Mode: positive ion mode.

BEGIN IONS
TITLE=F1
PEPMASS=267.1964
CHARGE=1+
57.0708 311 C4H9+
67.0551 286 C5H7+
69.0707 284 C5H9+
81.0706 443 C6H9+
83.0863 283 C6H11+
95.0862 655 C7H11+
107.0860 327 C8H11+
109.1016 326 C8H13+
119.0861 289 C9H11+
121.1017 410
123.1172 323
133.1015 386 C10H13+
147.1170 347 C11H15+
213.1641 296
221.1901 340
231.1750 363
249.1855 999 C16H25O2+ loss of H2O
267.1958 611 precursor
END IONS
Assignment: Level 3: related to the [M+H]+ ion of b-Caryophyllene oxide, C=C1CCC2OC2(C)CCC2C1CC2(C)C, with +CH2O2 (+46.0055 Da). So [M+H]+ of C16H26O3. The scaffold is a hypothesis. Elutes at 33.3 min. Collision energy 27.5.

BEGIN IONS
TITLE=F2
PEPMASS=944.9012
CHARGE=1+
67.0551 282 C5H7+
69.0708 374 C5H9+
71.0864 198 C5H11+
81.0706 529 C6H9+
83.0863 444 C6H11+
85.1019 151 C6H13+
95.0862 608 C7H11+
97.1018 390 C7H13+
109.1017 395 C8H13+
111.1173 196 C8H15+
121.1016 297
123.1173 159
135.1172 355
265.2532 386 C18H33O+
324.3630 146 C22H46N+
575.5045 193 C37H67O4+
577.5201 425 C37H69O4+
603.5361 999 C39H71O4+
END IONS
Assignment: Composition C61H118NO5+; not identified further. This ion alone may not settle the call. Elutes at 25.5 min. Collision energy 27.5.

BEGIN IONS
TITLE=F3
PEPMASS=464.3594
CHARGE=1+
69.0707 70 C5H9+
83.0863 155 C6H11+
89.0604 452
93.0704 78 C7H9+
95.0862 224 C7H11+
96.9644 124
107.0861 183 C8H11+
109.1018 161 C8H13+
121.1017 218
133.0863 440
135.1172 999
149.1328 111 C11H17+
151.0969 157 C6H15O4+
153.1277 136 C10H17O+
177.1127 71
191.1799 316 C14H23+
195.1232 268 C8H19O5+
239.1493 344 C10H23O6+
END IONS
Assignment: C24H50NO7+ fits the precursor and fragments; [M+NH4]+ of C24H46O7. Structure not assigned. Elutes at 35.0 min. Collision energy 27.5.

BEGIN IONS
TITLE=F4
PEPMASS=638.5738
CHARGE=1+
57.0708 97 C4H9+
67.0550 109 C5H7+
69.0707 164 C5H9+
73.0292 224 C3H5O2+
73.0656 125 C4H9O+
81.0706 156 C6H9+
83.0863 100 C6H11+
87.0448 226 C4H7O2+
89.0604 598
95.0861 200 C7H11+
97.1017 206 C7H13+
109.1016 154 C8H13+
121.1015 120
133.0863 399
177.1124 108
265.2536 100 C18H33O+
339.2899 999 C21H39O3+
603.5362 377 C39H71O4+ loss of H2O + NH3
END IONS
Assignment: Likely formula C39H72O5 ([M+NH4]+, ion C39H76NO5+). Class: Glycerolipids. Elutes at 32.9 min. Collision energy 27.5.

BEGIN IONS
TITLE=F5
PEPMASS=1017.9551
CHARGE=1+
81.0706 772 C6H9+
83.0862 699 C6H11+
95.0861 981 C7H11+
97.1018 678 C7H13+
109.1017 599 C8H13+
111.1173 409 C8H15+
121.1016 355
123.1172 300
135.1171 358
265.2529 282
604.5392 306
605.5419 427 C38H71NO4+•
661.6056 309 C42H79NO4+•
662.6082 270
688.6337 278
716.6641 361
717.6679 999 C46H87NO4+•
718.6718 957
END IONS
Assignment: Composition C64H125N2O6+; not identified further. This ion alone may not settle the call. Elutes at 25.0 min. Collision energy 27.5.

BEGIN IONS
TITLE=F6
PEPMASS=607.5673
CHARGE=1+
55.0551 58 C4H7+
57.0708 999 C4H9+
67.0551 219 C5H7+
69.0707 217 C5H9+
71.0864 982 C5H11+
81.0706 496 C6H9+
83.0863 389 C6H11+
85.1019 668 C6H13+
95.0862 735 C7H11+
97.1018 393 C7H13+
99.1174 72 C7H15+
109.1017 458 C8H13+
111.1173 201 C8H15+
123.1172 255
137.1328 109 C10H17+
151.1484 47 C11H19+
267.2687 65 C18H35O+
607.5671 503 precursor
END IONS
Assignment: Composition C39H75O4+; not identified further. Class: Glycerolipids. Elutes at 24.2 min. Collision energy 27.5.

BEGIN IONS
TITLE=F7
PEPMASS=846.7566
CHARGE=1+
67.0550 403 C5H7+
69.0707 362 C5H9+
71.0863 257 C5H11+
81.0706 755 C6H9+
83.0862 539 C6H11+
95.0861 740 C7H11+
96.9634 230
97.1018 301 C7H13+
109.1017 400 C8H13+
121.1017 384
123.1173 316
135.1171 351
237.2216 210 C16H29O+
547.4732 999 C35H63O4+
549.4887 818 C35H65O4+
573.4880 332
575.5043 835 C37H67O4+
601.5203 323 C39H69O4+
END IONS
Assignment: Likely formula C53H96O6 ([M+NH4]+, ion C53H100NO6+). Class: Glycerolipids. Elutes at 28.4 min. Collision energy 27.5.

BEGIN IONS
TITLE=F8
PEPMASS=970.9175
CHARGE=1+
69.0707 178 C5H9+
71.0863 85 C5H11+
81.0706 256 C6H9+
83.0863 232 C6H11+
85.1019 67 C6H13+
93.0705 56 C7H9+
95.0861 324 C7H11+
97.1018 187 C7H13+
109.1017 157 C8H13+
111.1173 120 C8H15+
121.1016 185
123.1172 78
135.1171 176
149.1328 102 C11H17+
247.2424 75 C18H31+
265.2530 234 C18H33O+
350.3788 93 C24H48N+
603.5359 999 C39H71O4+
END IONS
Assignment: Composition C63H120NO5+; not identified further. This ion alone may not settle the call. Elutes at 25.2 min. Collision energy 27.5.

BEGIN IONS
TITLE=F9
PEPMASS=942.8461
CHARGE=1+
67.0551 78 C5H7+
69.0707 61 C5H9+
71.0863 79 C5H11+
81.0706 147 C6H9+
83.0863 88 C6H11+
85.1019 55 C6H13+
95.0862 149 C7H11+
97.1018 72 C7H13+
109.1017 91 C8H13+
121.1017 59
123.1173 61
135.1172 47
601.5197 225 C37H70NaO4+
629.5441 39
636.5974 38 C40H78NO4+
657.5747 51
658.5776 40 C40H77NNaO4+
942.8475 999 precursor
END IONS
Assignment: Composition C58H113NNaO6+; not identified further. This ion alone may not settle the call. Elutes at 24.7 min. Collision energy 27.5.

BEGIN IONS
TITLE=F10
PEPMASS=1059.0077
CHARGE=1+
81.0706 308 C6H9+
83.0863 262 C6H11+
85.1019 129 C6H13+
95.0862 373 C7H11+
96.9644 92
97.1018 275 C7H13+
109.1017 240 C8H13+
111.1173 149 C8H15+
121.1016 178
123.1172 133
135.1172 172
137.1328 61 C10H17+
149.1327 82 C11H17+
247.2423 76
265.2531 208 C18H33O+
603.5357 482 C39H71O4+
703.6621 82 C46H87O4+
759.7236 999 C50H95O4+
END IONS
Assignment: Likely formula C68H128O6 ([M+NH4]+, ion C68H132NO6+). Class: Glycerolipids. Elutes at 27.2 min. Collision energy 27.5.

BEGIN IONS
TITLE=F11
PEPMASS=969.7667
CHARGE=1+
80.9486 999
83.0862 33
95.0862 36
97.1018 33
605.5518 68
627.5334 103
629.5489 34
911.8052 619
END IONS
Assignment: Unassigned. Elutes at 23.9 min. Collision energy 27.5.

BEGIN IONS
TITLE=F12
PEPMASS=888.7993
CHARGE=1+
67.0551 168 C5H7+
69.0707 136 C5H9+
71.0863 206 C5H11+
81.0706 310 C6H9+
83.0863 181 C6H11+
85.1019 144 C6H13+
95.0862 364 C7H11+
97.1018 169 C7H13+
109.1017 227 C8H13+
111.1173 89 C8H15+
121.1016 89
123.1172 153
575.5043 149 C37H67O4+
581.5427 122
582.5455 93
603.5350 582
631.5631 113
888.7994 999 precursor
END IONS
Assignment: Level 4: C56H106NO6+. Elutes at 24.1 min. Collision energy 27.5.

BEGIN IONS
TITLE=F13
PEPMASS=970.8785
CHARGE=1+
69.0708 43 C5H9+
71.0864 62 C5H11+
81.0707 97 C6H9+
83.0863 69 C6H11+
85.1019 44 C6H13+
95.0862 121 C7H11+
97.1018 51 C7H13+
107.8759 37
109.1017 56 C8H13+
123.1173 37
601.5189 142 C37H70NaO4+
603.5354 35 C37H72NaO4+
665.6364 31
687.6210 44
692.6552 35 C42H87NNaO4+
713.6349 35
714.6391 34 C44H85NNaO4+
970.8785 999 precursor
END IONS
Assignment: Composition C60H117NNaO6+; not identified further. This ion alone may not settle the call. Elutes at 25.6 min. Collision energy 27.5.

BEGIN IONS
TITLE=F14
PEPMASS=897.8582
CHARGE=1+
71.0863 710 C5H11+
81.0706 662 C6H9+
83.0862 545 C6H11+
85.1018 487 C6H13+
95.0862 881 C7H11+
97.1018 596 C7H13+
109.1017 553 C8H13+
111.1173 248 C8H15+
123.1172 366
137.1328 244 C10H17+
591.5358 669 C33H71N2O6+
594.5549 540
595.5582 999
596.5612 776
609.5735 401
610.5768 360
613.5173 654
629.5481 251 C36H73N2O6+
END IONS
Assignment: Composition C55H113N2O6+; not identified further. This ion alone may not settle the call. Elutes at 24.3 min. Collision energy 27.5.

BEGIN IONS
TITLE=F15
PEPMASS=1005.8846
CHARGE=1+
71.0863 17 C5H11+
81.0706 49 C6H9+
83.0862 30 C6H11+
85.1019 15 C6H13+
95.0862 56 C7H11+
96.9625 17
97.1019 25 C7H13+
109.1017 41 C8H13+
121.1017 16
123.1173 22
135.1171 15
601.5203 68
623.5020 125 C39H68NaO4+
701.6449 69 C44H86NaO4+
703.6606 62 C44H88NaO4+
723.6273 100 C46H84NaO4+
725.6424 88
1005.8836 999 precursor
END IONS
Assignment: Ion formula probably C64H118NaO6+. Elutes at 25.0 min. Collision energy 27.5.

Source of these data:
Sample origin: Homo sapiens
MS platform: Thermo Q Exactive Orbitrap
Sample metadata: clinical group: healthy; extract: hexane phase (neutral lipids); material: adipose tissue; chromatography: Reversed phase; Thermo Accucore C18 (150 x 2.1mm,2.6um); sample source: Abdominal WAT; extraction phase: HEX
Data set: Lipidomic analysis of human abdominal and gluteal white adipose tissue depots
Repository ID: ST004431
